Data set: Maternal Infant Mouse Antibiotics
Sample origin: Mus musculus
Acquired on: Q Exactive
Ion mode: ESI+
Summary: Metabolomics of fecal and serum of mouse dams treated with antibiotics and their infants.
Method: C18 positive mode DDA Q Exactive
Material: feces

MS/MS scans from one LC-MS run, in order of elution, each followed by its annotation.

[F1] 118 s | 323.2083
323.2081	100	C16H27N4O3+ precursor
308.1852	6
306.1820	18	C16H24N3O3+ loss of NH3
292.1660	10	C15H22N3O3+ loss of CH5N
267.1709	12	C14H23N2O3+ loss of C2H4N2
251.1478	7
250.1442	47	C14H20NO3+ loss of C2H7N3
249.1601	17	C14H21N2O2+ loss of C2H6N2O
236.1284	11	C13H18NO3+ loss of C3H9N3
211.1061	6
207.1134	6	C11H15N2O2+ loss of C5H12N2O
179.0705	11	C10H11O3+ loss of C6H16N4
178.0865	9	C10H12NO2+ loss of C6H15N3O
144.0810	10	C10H10N+ loss of C6H17N3O3
137.0599	25	C8H9O2+ loss of C8H18N4O
129.1024	11	C6H13N2O+ loss of C10H14N2O2
128.1182	6	C6H14N3+ loss of C10H13NO3
121.0648	6	C8H9O+
114.1028	8	C5H12N3+
84.0810	9	C5H10N+
72.0811	23	C4H10N+
70.0656	8	C4H8N+
Assignment: Likely formula C16H26N4O3 ([M+H]+, ion C16H27N4O3+).
Chance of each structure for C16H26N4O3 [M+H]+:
  CNC(=N)NCCCCNC(=O)CCc1ccc(O)c(OC)c1 (in silico): 0.13
  none of these: 0.87

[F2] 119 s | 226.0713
226.0703	6	C10H12NO5+ precursor
209.0644	5
209.0447	13	C10H9O5+ loss of NH3
208.0607	42	C10H10NO4+ loss of H2O
196.0970	4
191.0534	5
190.0501	56	C10H8NO3+ loss of 2 H2O
180.0657	7	C9H10NO3+ loss of CH2O2
173.0430	9
172.0396	81	C10H6NO2+ loss of 3 H2O
167.0703	3
153.0184	3
144.0445	4	C9H6NO+ loss of CH6O4
136.0396	3
121.1013	3
120.0446	5	C7H6NO+ loss of C3H6O4
112.0395	4	C5H6NO2+ loss of C5H6O3
111.0635	6
110.0602	100	C6H8NO+ loss of C4H4O4
89.0235	6	C3H5O3+ loss of C7H7NO2
86.0967	3
71.0132	3
Assignment: Likely formula C10H11NO5 ([M+H]+, ion C10H12NO5+).
Chance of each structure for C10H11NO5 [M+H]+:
  O=C(O)CC(O)C(=O)Nc1ccccc1O (in silico): 0.11
  none of these: 0.89

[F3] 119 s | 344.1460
298.1406	27	C13H20N3O5+ loss of CH2O2
280.1297	14	C13H18N3O4+ loss of CH2O2 + H2O
213.0508	12	C8H9N2O5+ loss of C6H13NO2
201.1236	37	C9H17N2O3+ loss of C5H5NO4
195.0403	20	C8H7N2O4+ loss of C6H15NO3
186.1240	15	C8H16N3O2+ loss of C6H6O5
185.0924	11	C8H13N2O3+ loss of C6H9NO4
183.1130	25	C9H15N2O2+ loss of C5H7NO5
164.0789	10
163.0756	43	C10H11O2+ loss of C4H11N3O5
158.0451	13	C6H8NO4+ loss of C8H14N2O3
155.1182	19	C8H15N2O+ loss of C6H7NO6
132.1022	17	C6H14NO2+
130.0864	12	C6H12NO2+
120.0809	14	C8H10N+
116.0708	100	C5H10NO2+
105.0336	31	C7H5O+
86.0966	92	C5H12N+
84.0810	22	C5H10N+
72.0812	17	C4H10N+
70.0655	34	C4H8N+
70.0292	29	C3H4NO+
Assignment: Ion C14H22N3O7+; neutral C14H21N3O7, RDBE 6; structure open.

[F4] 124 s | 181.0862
181.0862	4	C10H13O3+ precursor
163.0867	3
163.0758	3
159.9694	6
152.0789	2
151.0756	27	C9H11O2+ loss of CH2O
141.9588	11
138.0633	8
137.0600	100	C8H9O2+ loss of C2H4O
136.0521	3
135.0807	5	C9H11O+ loss of CH2O2
131.9745	7
131.0494	7	C9H7O+ loss of CH6O2
123.0806	2
121.0650	4
120.0527	2
119.0494	26	C8H7O+ loss of C2H6O2
113.9639	39
111.9685	5
93.0700	4
91.0544	9	C7H7+ loss of C3H6O3
72.9375	4
Assignment: Ion formula C10H13O3+; adduct and structure open.
Chance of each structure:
  Coniferyl alcohol, COc1cc(C=CCO)ccc1O as [M+H]+: 0.22
  1-(4-hydroxy-3-methoxyphenyl)propane-1,3-diol, COc1cc(C(O)CCO)ccc1O as [M+H-H2O]+: 0.03
  2-methoxy-4-[(oxiran-2-yl)methyl]phenol, COc1cc(CC2CO2)ccc1O as [M+H]+: 0.03
  none of these: 0.72

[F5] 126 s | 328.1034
282.1341	10
229.1545	8
215.1392	7
208.0608	17	C10H10NO4+ loss of C4H8O4
185.1651	8
183.1495	9
167.0535	11
166.0501	100	C8H8NO3+ loss of C6H10O5
152.0710	6	C8H10NO2+ loss of C6H8O6
146.0603	7	C9H8NO+ loss of C5H10O7
120.0809	10	C8H10N+
120.0446	9	C7H6NO+
116.0708	27	C5H10NO2+
110.0715	8
101.0792	7
100.0758	92	C5H10NO+
97.0286	6	C5H5O2+
86.0966	65	C5H12N+
85.0286	17	C4H5O2+
84.0810	8	C5H10N+
72.0811	18	C4H10N+
70.0655	45	C4H8N+
Assignment: Likely formula C14H17NO8 ([M+H]+, ion C14H18NO8+).

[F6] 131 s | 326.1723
326.1717	21	C15H24N3O5+ precursor
307.1856	12
292.1183	11
215.1394	68	C10H19N2O3+ loss of C5H5NO2
211.1443	16	C11H19N2O2+ loss of C4H5NO3
199.0718	9	C8H11N2O4+ loss of C7H13NO
197.1288	13	C10H17N2O2+ loss of C5H7NO3
184.1167	9
183.1495	18	C10H19N2O+ loss of C5H5NO4
183.1131	100	C9H15N2O2+ loss of C6H9NO3
181.0611	10	C8H9N2O3+ loss of C7H15NO2
169.1337	16	C9H17N2O+ loss of C6H7NO4
160.0759	10	C10H10NO+ loss of C5H14N2O4
155.1181	56	C8H15N2O+ loss of C7H9NO4
138.0916	14	C8H12NO+ loss of C7H12N2O4
130.0865	13	C6H12NO2+ loss of C9H12N2O3
116.0708	37	C5H10NO2+
115.0504	37	C4H7N2O2+
86.0966	29	C5H12N+
84.0810	20	C5H10N+
72.0812	11	C4H10N+
70.0656	90	C4H8N+
Assignment: Ion formula C15H24N3O5+; adduct and structure open. Likely class: Carboxylic acids and derivatives.

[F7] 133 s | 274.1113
257.0843	15	C12H17O4S+ loss of NH3
221.1173	11
199.0604	15
197.0811	26	C10H13O4+ loss of C2H7NS
188.0707	13	C11H10NO2+ loss of CH10O2S
179.0705	20	C10H11O3+ loss of C2H9NOS
172.1158	11	C9H18NS+ loss of C3H2O4
161.0964	10	C11H13O+ loss of CH7NO3S
161.0599	12	C10H9O2+ loss of C2H11NO2S
155.0706	15	C8H11O3+ loss of C4H9NOS
151.0757	25	C9H11O2+ loss of C3H9NO2S
144.1021	14	C7H14NO2+ loss of C5H6O2S
140.0470	20	C7H8O3+•
137.0600	15	C8H9O2+ loss of C4H11NO2S
133.0650	19	C9H9O+ loss of C3H11NO3S
119.0494	16	C8H7O+ loss of C4H13NO3S
116.0709	23	C5H10NO2+ loss of C7H10O2S
105.0701	32	C8H9+ loss of C4H11NO4S
91.0544	30	C7H7+ loss of C5H13NO4S
86.0966	10	C5H12N+ loss of C7H8O4S
70.0655	100	C4H8N+
67.0546	10	C5H7+
Assignment: Ion formula C12H20NO4S+; adduct and structure open.

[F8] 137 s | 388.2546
371.2287	12	C16H35O9+ loss of NH3
266.0818	20
177.1123	13	C8H17O4+
166.0865	6	C9H12NO2+
137.0962	4	C9H13O+
133.0861	63	C6H13O3+
132.1021	8
131.0856	5	C10H11+
129.1024	8
121.0648	5	C8H9O+
120.0810	6
116.0708	23
110.0714	5
109.0649	5	C7H9O+
107.0856	7	C8H11+
95.0493	5	C6H7O+
89.0599	100	C4H9O2+
86.0966	31
84.0811	10
84.0446	5
72.0811	18
70.0655	24
Assignment: Ion formula C16H38NO9+; adduct and structure open. Likely class: Organooxygen compounds.

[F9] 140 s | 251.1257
251.1259	100	C12H20NaO4+ precursor
234.1193	4
233.1153	25	C12H18NaO3+ loss of H2O
223.0279	2
211.1333	1	C12H19O3+ loss of HNaO
208.0555	1
207.1130	1
196.0972	2
193.1228	2	C12H17O2+ loss of H3NaO2
192.1021	1
177.0549	9
168.1023	1
151.1120	2	C10H15O+ loss of C2H5NaO3
148.1123	2
147.1171	1	C11H15+ loss of CH5NaO4
145.0286	3
144.0811	2
133.1014	5	C10H13+ loss of C2H7NaO4
121.0650	2	C8H9O+ loss of C4H11NaO3
107.0858	1	C8H11+ loss of C4H9NaO4
93.0700	1	C7H9+ loss of C5H11NaO4
84.0810	1
Assignment: Likely formula C12H20O4 ([M+Na]+, ion C12H20NaO4+).

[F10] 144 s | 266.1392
266.1395	5	C14H20NO4+ precursor
249.1125	18	C14H17O4+ loss of NH3
248.1287	3
224.1280	3
221.0448	3
179.0703	3
163.0756	4
162.0916	5	C10H12NO+ loss of C4H8O3
151.0392	9	C8H7O3+ loss of C6H13NO
137.0598	4
134.0966	3
126.0916	3
123.0806	3
121.1015	3
118.0863	6	C5H12NO2+ loss of C9H8O2
107.0493	15	C7H7O+ loss of C7H13NO3
105.0336	3
101.0793	4
101.0599	5	C5H9O2+ loss of C9H11NO2
100.0758	100	C5H10NO+ loss of C9H10O3
84.0811	2
70.0655	11	C4H8N+ loss of C10H12O4
Assignment: Ion formula C14H20NO4+; adduct and structure open.

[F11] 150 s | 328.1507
282.1453	87	C13H20N3O4+ loss of CH2O2
215.1394	35	C10H19N2O3+ loss of C4H3NO3
214.0824	29	C8H12N3O4+ loss of C6H10O2
209.0560	43	C9H9N2O4+ loss of C5H13NO2
199.1076	26	C9H15N2O3+ loss of C5H7NO3
197.1285	24	C10H17N2O2+ loss of C4H5NO4
191.0453	52
183.1130	27	C9H15N2O2+ loss of C5H7NO4
179.0453	100	C8H7N2O3+ loss of C6H15NO3
172.0718	26	C6H10N3O3+ loss of C8H12O3
170.0813	31	C8H12NO3+ loss of C6H10N2O3
169.1337	39	C9H17N2O+ loss of C5H5NO5
169.0610	33	C7H9N2O3+ loss of C7H13NO3
141.0661	26	C6H9N2O2+ loss of C8H13NO4
125.0347	35	C5H5N2O2+
109.1014	26	C8H13+
99.0554	28	C4H7N2O+
87.0442	24	C4H7O2+
86.0966	85	C5H12N+
86.0602	66	C4H8NO+
70.0656	56	C4H8N+
57.0705	94	C4H9+
Assignment: Best ion formula, uncertain: C14H22N3O6+.

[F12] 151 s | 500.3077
316.1873	9	C14H26N3O5+ loss of C9H16N2O2
230.1591	11
229.1551	69	C11H21N2O3+
225.1603	8	C12H21N2O2+
217.0865	6	C13H13O3+
215.1393	13	C10H19N2O3+
213.1238	14	C10H17N2O3+
206.1178	8	C12H16NO2+
201.1236	6	C9H17N2O3+
157.1338	7	C8H17N2O+
157.0972	11	C7H13N2O2+
137.0599	10	C8H9O2+
136.0759	6	C8H10NO+
132.1022	9	C6H14NO2+
130.1229	11	C7H16NO+
130.0865	6	C6H12NO2+
116.0708	13	C5H10NO2+
107.0493	5	C7H7O+
86.0966	50	C5H12N+
84.0809	11	C5H10N+
72.0812	18	C4H10N+
70.0655	100	C4H8N+
Assignment: Likely formula C23H41N5O7 ([M+H]+, ion C23H42N5O7+). Likely class: Polypeptides.

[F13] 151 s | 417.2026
417.2025	14	C22H29N2O6+ precursor
254.1586	9
253.1550	71	C13H21N2O3+ loss of C9H8O3
237.1319	14
236.1285	100	C13H18NO3+ loss of C9H11NO3
235.1445	6	C13H19N2O2+ loss of C9H10O4
225.1601	3
194.0815	2
166.0582	2
165.0549	20	C9H9O3+
137.0599	1
124.0475	2
123.0442	26	C7H7O2+
116.0707	2
112.0760	3
89.1075	2
86.0966	7	C5H12N+
84.0810	1
73.0845	2
72.0811	54	C4H10N+
70.0655	5	C4H8N+
Assignment: Likely formula C22H28N2O6 ([M+H]+, ion C22H29N2O6+).
Chance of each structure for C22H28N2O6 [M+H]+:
  O=C(CCc1ccc(O)c(O)c1)NCCCCNC(=O)CCc1ccc(O)c(O)c1 (in silico): 0.20
  O=C(CCc1ccc(O)cc1O)NCCCCNC(=O)CCc1ccc(O)cc1O: 0.04
  none of these: 0.76

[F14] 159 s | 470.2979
355.2347	18	C17H31N4O4+ loss of C5H9NO2
294.2176	18	C16H28N3O2+ loss of C6H12N2O4
242.1503	29	C11H20N3O3+
236.1285	20	C13H18NO3+
234.1128	19	C13H16NO3+
229.1549	35	C11H21N2O3+
224.1398	16	C11H18N3O2+
214.1553	28	C10H20N3O2+
206.1180	56	C12H16NO2+
204.1023	34	C12H14NO2+
197.1286	23	C10H17N2O2+
196.1447	17	C10H18N3O+
177.0549	100	C10H9O3+
147.0443	44	C9H7O2+
145.0288	21	C9H5O2+
129.0660	12	C5H9N2O2+
116.0708	60	C5H10NO2+
107.0493	14	C7H7O+
86.0966	88	C5H12N+
84.0811	11	C5H10N+
72.0812	80	C4H10N+
70.0656	48	C4H8N+
Assignment: Likely formula C22H39N5O6 ([M+H]+, ion C22H40N5O6+).
Chance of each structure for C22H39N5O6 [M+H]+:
  Gln-Leu-Leu-Pro, CC(C)CC(NC(=O)C(N)CCC(N)=O)C(=O)NC(CC(C)C)C(=O)N1CCCC1C(=O)O: 0.11
  none of these: 0.89

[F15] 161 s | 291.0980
273.0873	10	C14H13N2O4+ loss of H2O
246.0957	14
245.0923	100	C13H13N2O3+ loss of CH2O2
243.1131	15
239.1281	9
228.0852	11
227.0817	70	C13H11N2O2+ loss of CH2O2 + H2O
201.1023	21	C12H13N2O+ loss of C2H2O4
188.0708	56	C11H10NO2+ loss of C3H5NO3
185.0712	27	C11H9N2O+ loss of C3H6O4
184.0759	22	C12H10NO+ loss of C2H5NO4
170.0966	22	C12H12N+ loss of C2H3NO5
170.0602	19	C11H8NO+ loss of C3H7NO4
160.0951	8
159.0919	68	C10H11N2+ loss of C4H4O5
156.0810	9	C11H10N+ loss of C3H5NO5
150.0552	11	C8H8NO2+ loss of C6H7NO3
146.0602	13	C9H8NO+ loss of C5H7NO4
144.0810	17	C10H10N+ loss of C4H5NO5
135.0806	9	C9H11O+ loss of C5H4N2O4
130.0653	91	C9H8N+ loss of C5H7NO5
81.0701	10	C6H9+
Assignment: Ion formula C14H15N2O5+; adduct and structure open. Likely class: Carboxylic acids and derivatives.

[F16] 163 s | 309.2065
309.2045	20	C18H29O4+ precursor
291.1958	41	C18H27O3+ loss of H2O
273.1853	26	C18H25O2+ loss of 2 H2O
145.1014	20	C11H13+ loss of C7H16O4
135.1170	21	C10H15+ loss of C8H14O4
133.1015	23	C10H13+ loss of C8H16O4
131.0857	23	C10H11+ loss of C8H18O4
125.0963	19	C8H13O+ loss of C10H16O3
123.0805	23	C8H11O+ loss of C10H18O3
121.1014	27
120.0810	21
119.0858	22	C9H11+ loss of C9H18O4
109.0650	61	C7H9O+
107.0857	30	C8H11+
105.0701	21	C8H9+
99.0806	34	C6H11O+
97.0650	19	C6H9O+
95.0857	25	C7H11+
93.0700	32	C7H9+
81.0702	100	C6H9+
79.0546	28	C6H7+
69.0703	20	C5H9+
Assignment: Level 4: C18H29O4+.

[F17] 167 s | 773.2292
391.0815	4	C22H15O7+
379.0811	2
361.0713	2
349.0708	3
338.0745	2
337.0710	6	C19H13O6+
325.0708	6	C18H13O6+
308.0647	1
307.0607	3
295.0609	2
210.0843	3
209.0811	27	C11H13O4+
207.0654	2
178.0583	1
177.0548	17	C10H9O3+
168.0738	8
167.0705	100	C9H11O3+
149.0601	1
145.0285	2
107.0492	3
86.0966	2
70.0655	3
Assignment: Ion formula C37H41O18+; adduct and structure open.

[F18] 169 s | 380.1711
327.1236	12	C19H19O5+ loss of 2 H2O + NH3
236.1003	14
235.0969	100	C13H15O4+ loss of C6H11NO3
209.0812	15	C11H13O4+ loss of C8H13NO3
205.0864	10	C12H13O3+ loss of C7H13NO4
191.0705	5	C11H11O3+ loss of C8H15NO4
182.0816	16	C9H12NO3+ loss of C10H14O4
176.0790	8
175.0757	88	C11H11O2+
164.0708	9	C9H10NO2+
150.0633	8
149.0600	85	C9H9O2+
131.0494	8	C9H7O+
130.0653	6
123.0442	11	C7H7O2+
109.1013	6	C8H13+
107.0858	5	C8H11+
95.0857	7	C7H11+
93.0701	5	C7H9+
89.0599	6	C4H9O2+
85.0286	7	C4H5O2+
81.0702	8	C6H9+
Assignment: Likely formula C19H22O7 ([M+NH4]+, ion C19H26NO7+).

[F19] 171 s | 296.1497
250.1440	15	C14H20NO3+ loss of CH2O2
199.1078	6
181.0974	35
181.0495	8	C9H9O4+ loss of C6H13NO
180.1022	11	C10H14NO2+ loss of C5H8O3
179.0705	12	C10H11O3+ loss of C5H11NO2
138.0634	7
137.0600	89	C8H9O2+ loss of C7H13NO3
135.0806	5	C9H11O+ loss of C6H11NO4
132.1022	12	C6H14NO2+ loss of C9H8O3
125.1074	8
123.0444	9	C7H7O2+ loss of C8H15NO3
121.1014	7
121.0649	6	C8H9O+ loss of C7H13NO4
118.0864	61	C5H12NO2+ loss of C10H10O3
116.0708	8	C5H10NO2+ loss of C10H12O3
105.0701	5	C8H9+ loss of C7H13NO5
95.0856	6	C7H11+
86.0966	22	C5H12N+
81.0701	7	C6H9+
72.0812	100	C4H10N+
70.0656	14	C4H8N+
Assignment: Likely formula C15H21NO5 ([M+H]+, ion C15H22NO5+). Likely class: Carboxylic acids and derivatives.
Chance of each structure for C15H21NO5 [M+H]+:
  COc1cc(CCC(=O)NC(C(=O)O)C(C)C)ccc1O (in silico): 0.14
  none of these: 0.86

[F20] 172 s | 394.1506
360.1166	7
359.1131	35	C19H19O7+ loss of H2O + NH3
342.1059	21
341.1025	100	C19H17O6+ loss of 2 H2O + NH3
331.1178	14	C18H19O6+ loss of CH5NO2
323.0919	9	C19H15O5+ loss of H9NO3
314.1109	17
313.1075	91	C18H17O5+ loss of CH7NO3
295.0970	13	C18H15O4+ loss of CH9NO4
271.0969	27	C16H15O4+ loss of C3H9NO4
255.1131	9
237.0760	7	C12H13O5+ loss of C7H11NO3
219.0656	47	C12H11O4+ loss of C7H13NO4
203.0704	7	C12H11O3+ loss of C7H13NO5
191.0705	20	C11H11O3+
190.0865	7	C11H12NO2+
123.0442	37	C7H7O2+
121.0650	16	C8H9O+
95.0493	7	C6H7O+
81.0702	7	C6H9+
72.0812	15
70.0656	7
Assignment: Likely formula C19H20O8 ([M+NH4]+, ion C19H24NO8+).

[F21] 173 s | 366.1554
212.0917	2
180.0658	3
167.0705	5	C9H11O3+ loss of C9H13NO4
165.0547	2
150.0633	8
149.0600	100	C9H9O2+
146.0603	4
139.0756	2
137.0601	2
130.0501	4
124.0476	7
123.0442	89	C7H7O2+
122.0683	4
121.0650	44	C8H9O+
119.0856	2
112.1122	2
109.1011	2
100.0759	2
95.0857	2
93.0701	2
84.0810	2
81.0702	3
Assignment: Likely formula C18H20O7 ([M+NH4]+, ion C18H24NO7+).

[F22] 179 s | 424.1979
371.1496	15	C21H23O6+ loss of 2 H2O + NH3
289.1803	6	C18H25O3+ loss of C3H5NO5
236.1002	10
235.0968	81	C13H15O4+ loss of C8H15NO4
217.0863	11	C13H13O3+
209.0812	21	C11H13O4+
205.0863	5	C12H13O3+
194.0895	12
193.0862	100	C11H13O3+
191.0704	6	C11H11O3+
188.1072	9	C12H14NO+
179.0707	6	C10H11O3+
176.0788	12
175.0756	95	C11H11O2+
167.0705	34	C9H11O3+
165.0549	6	C9H9O3+
164.0378	5
161.0600	7	C10H9O2+
133.0650	5	C9H9O+
122.0272	6
81.0701	5	C6H9+
72.0811	5
Assignment: Likely formula C21H26O8 ([M+NH4]+, ion C21H30NO8+).

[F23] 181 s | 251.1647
251.1649	90	C15H23O3+ precursor
233.1541	84	C15H21O2+ loss of H2O
215.1434	69	C15H19O+ loss of 2 H2O
191.1432	53	C13H19O+ loss of C2H4O2
189.1277	38	C13H17O+ loss of C2H6O2
187.1482	52
173.0965	40	C12H13O+ loss of C3H10O2
149.0964	64	C10H13O+ loss of C5H10O2
147.1172	38	C11H15+ loss of C4H8O3
135.0807	99	C9H11O+ loss of C6H12O2
133.1015	39	C10H13+ loss of C5H10O3
131.0858	53	C10H11+ loss of C5H12O3
121.1014	39
119.0858	43	C9H11+ loss of C6H12O3
109.0651	42	C7H9O+ loss of C8H14O2
107.0857	47	C8H11+ loss of C7H12O3
105.0701	54	C8H9+ loss of C7H14O3
95.0857	65	C7H11+ loss of C8H12O3
95.0493	44	C6H7O+ loss of C9H16O2
93.0701	49	C7H9+ loss of C8H14O3
81.0702	100	C6H9+ loss of C9H14O3
81.0338	47	C5H5O+ loss of C10H18O2
Assignment: Level 3: related to the [M+H-H2O]+ ion of 5-hydroxyculmorin, CC1(C)C(O)CCC2(C)C3C(O)CC2(C)C(O)C31, with +O -H2 (+13.9793 Da). That gives C15H23O3+. Likely change: CH2 oxidized to a carbonyl. The formula is firmer than the structure.

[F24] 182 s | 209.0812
181.0860	12	C10H13O3+ loss of CO
179.1199	15
177.0548	18	C10H9O3+ loss of CH4O
167.0705	15	C9H11O3+ loss of C2H2O
162.0552	30
153.0913	16	C9H13O2+ loss of C2O2
151.0756	10	C9H11O2+ loss of C2H2O2
149.0963	15
149.0600	100	C9H9O2+ loss of C2H4O2
135.0806	11	C9H11O+ loss of C2H2O3
133.1015	11
125.0599	14	C7H9O2+ loss of C4H4O2
123.0807	15	C8H11O+ loss of C3H2O3
121.0650	45	C8H9O+ loss of C3H4O3
106.0415	32	C7H6O+•
105.0337	20	C7H5O+ loss of C4H8O3
95.0493	15	C6H7O+ loss of C5H6O3
93.0701	17	C7H9+ loss of C4H4O4
93.0337	14	C6H5O+ loss of C5H8O3
91.0544	15	C7H7+ loss of C4H6O4
84.9599	11
81.0702	13	C6H9+ loss of C5H4O4
Assignment: Ion formula C11H13O4+; adduct and structure open.

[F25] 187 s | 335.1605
304.1378	12
303.1343	63	C16H19N2O4+ loss of CH4O
286.1273	14
285.1238	80	C16H17N2O3+ loss of CH6O2
259.1451	5	C15H19N2O2+ loss of C2H4O3
258.1324	16
257.1288	100	C15H17N2O2+ loss of C2H6O3
243.1132	13	C14H15N2O2+ loss of C3H8O3
229.1339	10	C14H17N2O+ loss of C3H6O4
211.1118	4
210.1129	5	C11H16NO3+ loss of C6H7NO2
161.1327	4
133.1014	4	C10H13+
124.0396	3
119.0857	4
109.1014	3
107.0857	3
105.0701	3
95.0857	4	C7H11+
95.0493	3
93.0700	3
81.0702	4	C6H9+
Assignment: Likely formula C17H22N2O5 ([M+H]+, ion C17H23N2O5+).
